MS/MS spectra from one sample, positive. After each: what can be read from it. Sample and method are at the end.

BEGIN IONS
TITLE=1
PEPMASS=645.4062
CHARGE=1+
89.0618 32
133.0860 12
143.1066 100 C8H15O2+
177.1094 10
213.1454 8
221.1350 7
265.1631 10 C12H25O6+
573.6702 5
643.3374 8
645.4100 9 precursor
END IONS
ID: Ion formula C30H61O14+; adduct and structure open. Retention 4.4 min.

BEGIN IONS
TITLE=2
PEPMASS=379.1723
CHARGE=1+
93.0705 16 C7H9+
121.1006 48 C9H13+
177.1264 36 C12H17O+
237.1494 24 C14H21O3+
241.1461 11
259.1365 11
301.1667 27
319.1503 48 C16H24NaO5+ loss of C2H4O2
320.1538 9
379.1717 100 precursor
END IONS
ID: C18H28NaO7+; most likely C18H28O7 as [M+Na]+. No structure assigned. Class: Carboxylic acids and derivatives. Retention 4.6 min.

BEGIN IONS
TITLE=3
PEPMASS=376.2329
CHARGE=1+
121.1000 100 C9H13+
122.1090 20
161.1317 68 C12H17+
179.1421 38 C12H19O+
183.1006 17 C10H15O3+
237.1481 57
239.1643 67 C14H23O3+
241.1469 17 C16H19NO+•
299.1826 94
301.1656 41 C15H25O6+ loss of C3H9NO
END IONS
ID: C18H34NO7+; most likely C18H30O7 as [M+NH4]+. No structure assigned. Retention 4.7 min.

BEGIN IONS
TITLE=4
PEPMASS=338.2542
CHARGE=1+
171.1376 100 C10H19O2+
172.1419 10
321.2278 11 C16H33O6+ loss of NH3
322.2393 4
END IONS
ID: Ion formula C16H36NO6+; adduct and structure open. Another ion of the same compound would help confirm this. Retention 4.9 min.

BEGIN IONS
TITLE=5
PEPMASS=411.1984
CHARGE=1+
93.0715 3
107.0857 3 C8H11+
149.1314 15 C11H17+
150.1369 3
291.1562 4 C15H24NaO4+
349.1977 2 C18H30NaO5+ loss of CH2O3
351.1777 11 C17H28NaO6+ loss of C2H4O2
352.1812 2
409.2159 8
411.1991 100 precursor
END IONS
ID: C19H32NaO8+; most likely C19H32O8 as [M+Na]+. No structure assigned. Class: Carboxylic acids and derivatives. Retention 5.3 min.

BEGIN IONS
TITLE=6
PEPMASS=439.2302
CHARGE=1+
121.1020 3
149.1330 2 C11H17+
177.1608 5
319.1889 5
320.1925 2
377.2277 2 C20H34NaO5+ loss of CH2O3
379.2095 14 C19H32NaO6+ loss of C2H4O2
380.2171 3
437.2525 8
439.2300 100 precursor
END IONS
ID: C21H36NaO8+; most likely C21H36O8 as [M+Na]+. No structure assigned. Class: Carboxylic acids and derivatives. Retention 5.8 min.

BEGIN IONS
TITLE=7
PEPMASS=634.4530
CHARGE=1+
89.0594 12 C4H9O2+
133.0863 15
165.0902 5 C10H13O2+
177.1122 8
291.2340 10
617.4240 25 C33H61O10+ loss of NH3
618.4336 7
631.4365 8
632.3956 5
634.4528 100 precursor
END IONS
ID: Ion formula C33H64NO10+; adduct and structure open. Class: Phenol ethers. Retention 6.4 min.

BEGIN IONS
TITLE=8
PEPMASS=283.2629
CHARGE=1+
83.0848 34 C6H11+
85.1015 45 C6H13+
97.1005 28 C7H13+
149.1329 28 C11H17+
163.1497 33
167.1421 31 C11H19O+
181.1590 29 C12H21O+
195.1744 28 C13H23O+ loss of C5H12O
247.2419 100 C18H31+ loss of 2 H2O
265.2537 66 C18H33O+ loss of H2O
END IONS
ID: Ion formula C18H35O2+; adduct and structure open. Retention 6.5 min.

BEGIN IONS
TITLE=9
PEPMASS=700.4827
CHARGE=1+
87.0442 46 C4H7O2+
133.0875 23
221.1346 8
227.2006 100 C14H27O2+
228.2029 17
577.3350 12
697.3847 23
697.4292 17
698.3906 12
700.4865 92 precursor
END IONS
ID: Ion formula C34H70NO13+; adduct and structure open. Class: Fatty Acyls. Retention 6.7 min.

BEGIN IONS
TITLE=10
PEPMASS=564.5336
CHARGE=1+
264.2686 37 C18H34N+
265.2722 14
282.2806 41
309.2793 11 C20H37O2+
310.3174 14
515.3198 19
546.5234 16 C36H68NO2+ loss of H2O
561.3232 100
561.4083 15
562.3265 43
END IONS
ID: Cer 18:1;O2/18:1, C36H69NO3, [M+H]+; ceramide by its class-specific fragments. Retention 10.0 min.

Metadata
Organism: Homo sapiens
Acquired on: maXis impact HD
Study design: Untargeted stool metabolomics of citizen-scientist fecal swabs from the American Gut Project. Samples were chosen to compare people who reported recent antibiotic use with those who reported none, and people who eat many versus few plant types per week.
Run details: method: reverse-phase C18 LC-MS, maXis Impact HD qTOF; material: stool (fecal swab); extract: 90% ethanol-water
Dataset: American Gut Phase 1 - Metabolomics
MassIVE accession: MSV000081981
